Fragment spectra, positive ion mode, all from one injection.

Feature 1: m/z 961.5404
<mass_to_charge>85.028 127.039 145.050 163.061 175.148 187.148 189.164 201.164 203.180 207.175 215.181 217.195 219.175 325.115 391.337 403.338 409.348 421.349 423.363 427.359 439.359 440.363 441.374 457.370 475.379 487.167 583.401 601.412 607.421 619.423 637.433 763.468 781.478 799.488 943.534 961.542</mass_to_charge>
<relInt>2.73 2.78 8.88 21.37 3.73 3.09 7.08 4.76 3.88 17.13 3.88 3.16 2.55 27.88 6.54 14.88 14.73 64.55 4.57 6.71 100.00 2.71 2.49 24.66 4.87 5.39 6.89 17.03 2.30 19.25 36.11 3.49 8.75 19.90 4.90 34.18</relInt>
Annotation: Likely formula C48H80O19 ([M+H]+, ion C48H81O19+).
Annotated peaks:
  145.050 C6H9O4+
  163.061 C6H11O5+
  189.164 C14H21+
  201.164 C15H21+
  207.175 C14H23O+
  325.115 C12H21O10+
  391.337 C29H43+
  403.338 C30H43+
  409.348 C29H45O+
  421.349 C30H45O+
  423.363 C30H47O+
  427.359 C29H47O2+
  439.359 C30H47O2+
  457.370 C30H49O3+
  475.379 C30H51O4+
  487.167 C18H31O15+
  583.401 C36H55O6+
  601.412 C36H57O7+
  619.423 C36H59O8+
  637.433 C36H61O9+
  781.478 C42H69O13+
  799.488 C42H71O14+
  961.542 C48H81O19+ (precursor)

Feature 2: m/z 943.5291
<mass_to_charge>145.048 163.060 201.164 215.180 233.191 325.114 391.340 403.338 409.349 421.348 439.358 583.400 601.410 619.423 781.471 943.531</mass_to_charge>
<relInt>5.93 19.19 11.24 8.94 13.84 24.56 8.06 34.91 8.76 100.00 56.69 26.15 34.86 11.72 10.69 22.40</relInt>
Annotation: The ion is C48H79O18+.
Annotated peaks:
  163.060 C6H11O5+
  201.164 C15H21+
  215.180 C16H23+
  233.191 C16H25O+
  325.114 C12H21O10+
  403.338 C30H43+
  421.348 C30H45O+
  439.358 C30H47O2+
  583.400 C36H55O6+
  601.410 C36H57O7+
  619.423 C36H59O8+
  781.471 C42H69O13+
  943.531 C48H79O18+ (precursor)

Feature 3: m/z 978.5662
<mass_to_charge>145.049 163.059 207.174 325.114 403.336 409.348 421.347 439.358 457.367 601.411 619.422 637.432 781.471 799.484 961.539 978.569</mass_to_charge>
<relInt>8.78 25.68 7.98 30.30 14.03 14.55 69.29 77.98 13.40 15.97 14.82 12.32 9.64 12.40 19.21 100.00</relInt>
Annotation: Likely formula C48H80O19 ([M+NH4]+, ion C48H84NO19+).
Annotated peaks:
  145.049 C6H9O4+
  163.059 C6H11O5+
  207.174 C14H23O+
  325.114 C12H21O10+
  403.336 C30H43+
  409.348 C29H45O+
  421.347 C30H45O+
  439.358 C30H47O2+
  457.367 C30H49O3+
  601.411 C36H57O7+
  619.422 C36H59O8+
  637.432 C36H61O9+
  799.484 C42H71O14+
  961.539 C48H81O19+ (NH3 lost)
  978.569 C48H84NO19+ (precursor)

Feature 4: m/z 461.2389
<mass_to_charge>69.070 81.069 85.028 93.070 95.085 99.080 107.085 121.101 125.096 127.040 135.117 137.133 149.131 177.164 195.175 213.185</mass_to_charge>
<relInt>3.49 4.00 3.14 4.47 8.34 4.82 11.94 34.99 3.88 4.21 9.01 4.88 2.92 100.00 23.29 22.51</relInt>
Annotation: The ion is C22H37O10+.
Annotated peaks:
  93.070 C7H9+
  95.085 C7H11+
  99.080 C6H11O+
  107.085 C8H11+
  121.101 C9H13+
  127.040 C6H7O3+
  135.117 C10H15+
  137.133 C10H17+
  177.164 C13H21+
  195.175 C13H23O+
  213.185 C13H25O2+

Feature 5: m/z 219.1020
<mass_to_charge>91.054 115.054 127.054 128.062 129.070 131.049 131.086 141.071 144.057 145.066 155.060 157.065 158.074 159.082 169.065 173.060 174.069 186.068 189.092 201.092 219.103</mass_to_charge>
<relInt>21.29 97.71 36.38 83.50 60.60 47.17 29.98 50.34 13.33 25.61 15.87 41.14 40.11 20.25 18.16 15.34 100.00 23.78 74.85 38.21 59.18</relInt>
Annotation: The ion is C13H15O3+.
Annotated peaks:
  91.054 C7H7+
  115.054 C9H7+
  127.054 C10H7+ (C3H8O3 lost)
  128.062 C10H8+•
  129.070 C10H9+ (C3H6O3 lost)
  131.049 C9H7O+ (C4H8O2 lost)
  131.086 C10H11+ (C3H4O3 lost)
  141.071 C11H9+ (C2H6O3 lost)
  144.057 C10H8O+•
  145.066 C10H9O+ (C3H6O2 lost)
  157.065 C11H9O+ (C2H6O2 lost)
  158.074 C11H10O+•
  169.065 C12H9O+ (CH6O2 lost)
  173.060 C11H9O2+ (C2H6O lost)
  174.069 C11H10O2+•
  186.068 C12H10O2+•
  189.092 C12H13O2+ (CH2O lost)
  201.092 C13H13O2+ (H2O lost)
  219.103 C13H15O3+ (precursor)
